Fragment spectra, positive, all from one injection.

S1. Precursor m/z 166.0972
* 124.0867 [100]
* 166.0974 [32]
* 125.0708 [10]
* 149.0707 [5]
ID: C8H12N3O+; most likely C8H11N3O as [M+H]+. No structure assigned. Class: Organonitrogen compounds. Confidence 0.99. Elutes at 12.6 min.
Chance of each structure for C8H11N3O [M+H]+: N-(4,6-dimethylpyrimidin-2-yl)acetamide, CC(=O)Nc1nc(C)cc(C)n1 (5%) | N-(2,5-dimethylpyrimidin-4-yl)acetamide, CC(=O)Nc1nc(C)ncc1C (in silico) (5%) | not listed (90%)
Annotated peaks: 166.0974: precursor | 149.0707: C8H9N2O+ (NH3 lost) | 125.0708: C6H9N2O+ (C2H3N lost) | 124.0867: C6H10N3+ (C2H2O lost)

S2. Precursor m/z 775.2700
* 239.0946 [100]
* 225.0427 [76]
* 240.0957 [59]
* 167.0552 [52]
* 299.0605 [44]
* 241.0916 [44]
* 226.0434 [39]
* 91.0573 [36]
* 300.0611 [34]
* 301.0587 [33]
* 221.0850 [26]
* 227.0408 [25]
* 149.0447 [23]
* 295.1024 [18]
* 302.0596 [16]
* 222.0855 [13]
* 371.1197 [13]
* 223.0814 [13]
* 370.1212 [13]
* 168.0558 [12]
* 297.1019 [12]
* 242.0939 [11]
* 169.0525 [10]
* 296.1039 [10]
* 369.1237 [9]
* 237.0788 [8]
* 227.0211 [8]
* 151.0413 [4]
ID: Not annotated. Elutes at 12.6 min.

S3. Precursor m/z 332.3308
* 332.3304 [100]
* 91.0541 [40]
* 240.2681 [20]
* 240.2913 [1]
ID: Benzyl-dimethyl-tetradecylammonium, CCCCCCCCCCCCCC[N+](C)(C)Cc1ccccc1 or a close isomer (C23H42N, [M]+). Class: Benzene and substituted derivatives. Confidence 0.99. Elutes at 12.9 min.
Chance of each structure for C23H42N [M]+: Benzyl-dimethyl-tetradecylammonium, CCCCCCCCCCCCCC[N+](C)(C)Cc1ccccc1 (99%) | not listed (1%)
Annotated peaks: 332.3304: precursor | 240.2681: C16H34N+ (C7H8 lost) | 91.0541: C7H7+

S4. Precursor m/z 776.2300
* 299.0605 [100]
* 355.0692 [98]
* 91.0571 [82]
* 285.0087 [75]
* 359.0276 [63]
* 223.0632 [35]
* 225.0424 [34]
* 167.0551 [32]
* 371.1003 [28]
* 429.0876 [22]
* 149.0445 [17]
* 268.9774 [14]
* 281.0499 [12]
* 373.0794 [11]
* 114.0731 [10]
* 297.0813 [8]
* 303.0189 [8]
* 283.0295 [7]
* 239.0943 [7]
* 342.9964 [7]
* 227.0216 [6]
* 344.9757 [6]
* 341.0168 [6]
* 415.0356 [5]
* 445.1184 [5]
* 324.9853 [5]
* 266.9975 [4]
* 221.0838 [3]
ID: No confident match or formula. Elutes at 12.6 min.

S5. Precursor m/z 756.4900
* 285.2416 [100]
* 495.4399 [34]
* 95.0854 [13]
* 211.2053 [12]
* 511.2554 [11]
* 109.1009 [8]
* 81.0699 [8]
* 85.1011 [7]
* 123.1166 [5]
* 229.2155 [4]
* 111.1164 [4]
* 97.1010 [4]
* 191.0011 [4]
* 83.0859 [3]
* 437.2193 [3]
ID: [M+NH4]+ of SQDG 14:0_14:0, C37H70O12S (rule-based lipid annotation). Branching and the place of the chain on the backbone are not determined. Elutes at 13.0 min.
Annotated peaks: 511.2554: C23H43O10S+ | 495.4399: C31H59O4+ | 285.2416: C17H33O3+ | 229.2155: C14H29O2+ | 211.2053: C14H27O+ | 123.1166: C9H15+ | 111.1164: C8H15+ | 109.1009: C8H13+ | 95.0854: C7H11+ | 85.1011: C6H13+ | 81.0699: C6H9+

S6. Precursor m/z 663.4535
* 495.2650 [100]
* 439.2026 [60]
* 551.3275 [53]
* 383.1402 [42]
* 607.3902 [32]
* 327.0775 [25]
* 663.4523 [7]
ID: Tris(2,4-di-tert-butylphenyl)phosphate, C42H63O4P, [M+H]+, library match (level 2). SMILES c1cc(C(C)(C)C)cc(C(C)(C)C)c1OP(=O)(Oc1ccc(C(C)(C)C)cc1C(C)(C)C)Oc1ccc(C(C)(C)C)cc1C(C)(C)C Stereochemistry is not determined. Class: Organic acids and derivatives > Organic phosphoric acids and derivatives. Elutes at 13.0 min.
Annotated peaks: 663.4523: precursor | 607.3902: C38H56O4P+ (C4H8 lost) | 551.3275: C34H48O4P+ | 495.2650: C30H40O4P+ | 439.2026: C26H32O4P+ | 383.1402: C22H24O4P+

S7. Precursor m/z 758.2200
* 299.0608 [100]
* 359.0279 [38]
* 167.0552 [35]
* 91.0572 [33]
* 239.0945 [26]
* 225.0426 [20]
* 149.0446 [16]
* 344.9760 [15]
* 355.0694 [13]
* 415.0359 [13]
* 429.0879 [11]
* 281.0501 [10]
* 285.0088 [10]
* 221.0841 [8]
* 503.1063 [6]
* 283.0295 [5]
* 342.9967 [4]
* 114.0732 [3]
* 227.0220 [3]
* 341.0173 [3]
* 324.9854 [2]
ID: No confident match or formula. Elutes at 12.7 min.

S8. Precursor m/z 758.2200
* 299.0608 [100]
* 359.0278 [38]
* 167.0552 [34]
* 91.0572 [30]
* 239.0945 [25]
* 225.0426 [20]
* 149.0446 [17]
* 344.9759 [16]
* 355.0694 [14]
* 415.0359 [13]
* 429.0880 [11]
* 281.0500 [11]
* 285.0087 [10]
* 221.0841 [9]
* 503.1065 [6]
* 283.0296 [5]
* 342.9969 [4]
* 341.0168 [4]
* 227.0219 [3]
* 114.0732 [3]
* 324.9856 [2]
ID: Unassigned. Elutes at 12.6 min.

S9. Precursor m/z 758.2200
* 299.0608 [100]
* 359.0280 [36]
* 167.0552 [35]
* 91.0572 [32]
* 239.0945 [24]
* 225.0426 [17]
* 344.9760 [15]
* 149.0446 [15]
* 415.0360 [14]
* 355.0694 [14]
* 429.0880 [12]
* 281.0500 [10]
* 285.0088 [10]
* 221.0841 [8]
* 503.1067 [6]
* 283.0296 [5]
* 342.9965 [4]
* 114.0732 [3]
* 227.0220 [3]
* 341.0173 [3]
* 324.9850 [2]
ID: No confident match or formula. Elutes at 12.8 min.

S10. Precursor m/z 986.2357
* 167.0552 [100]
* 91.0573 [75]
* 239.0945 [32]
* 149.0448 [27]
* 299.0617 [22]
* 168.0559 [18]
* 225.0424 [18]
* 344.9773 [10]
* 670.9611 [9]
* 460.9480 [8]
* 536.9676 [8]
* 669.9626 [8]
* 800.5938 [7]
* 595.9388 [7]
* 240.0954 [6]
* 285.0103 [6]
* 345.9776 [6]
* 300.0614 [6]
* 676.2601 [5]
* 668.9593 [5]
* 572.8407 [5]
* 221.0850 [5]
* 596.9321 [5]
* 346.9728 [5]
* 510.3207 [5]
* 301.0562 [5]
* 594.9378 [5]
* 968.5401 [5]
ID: No confident match or formula. Elutes at 12.7 min.

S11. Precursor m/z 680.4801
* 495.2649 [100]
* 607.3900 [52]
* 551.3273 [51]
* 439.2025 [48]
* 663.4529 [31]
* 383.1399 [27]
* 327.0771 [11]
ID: Tris(2,4-di-tert-butylphenyl)phosphate, CC(C)(C)c1ccc(OP(=O)(Oc2ccc(C(C)(C)C)cc2C(C)(C)C)Oc2ccc(C(C)(C)C)cc2C(C)(C)C)c(C(C)(C)C)c1 or a close isomer (C42H63O4P, [M+NH4]+). Class: Organic phosphoric acids and derivatives. Confidence 0.92. Elutes at 13.1 min.
Chance of each structure for C42H63O4P [M+NH4]+: Tris(2,4-di-tert-butylphenyl)phosphate, CC(C)(C)c1ccc(OP(=O)(Oc2ccc(C(C)(C)C)cc2C(C)(C)C)Oc2ccc(C(C)(C)C)cc2C(C)(C)C)c(C(C)(C)C)c1 (42%) | not listed (58%)
Annotated peaks: 663.4529: C42H64O4P+ (NH3 lost) | 607.3900: C38H56O4P+ (C4H11N lost) | 551.3273: C34H48O4P+ | 495.2649: C30H40O4P+ | 439.2025: C26H32O4P+ | 383.1399: C22H24O4P+ | 327.0771: C18H16O4P+

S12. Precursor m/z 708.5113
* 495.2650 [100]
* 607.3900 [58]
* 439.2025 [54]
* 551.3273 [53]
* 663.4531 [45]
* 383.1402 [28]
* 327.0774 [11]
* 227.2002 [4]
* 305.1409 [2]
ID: No annotation. Elutes at 13.0 min.
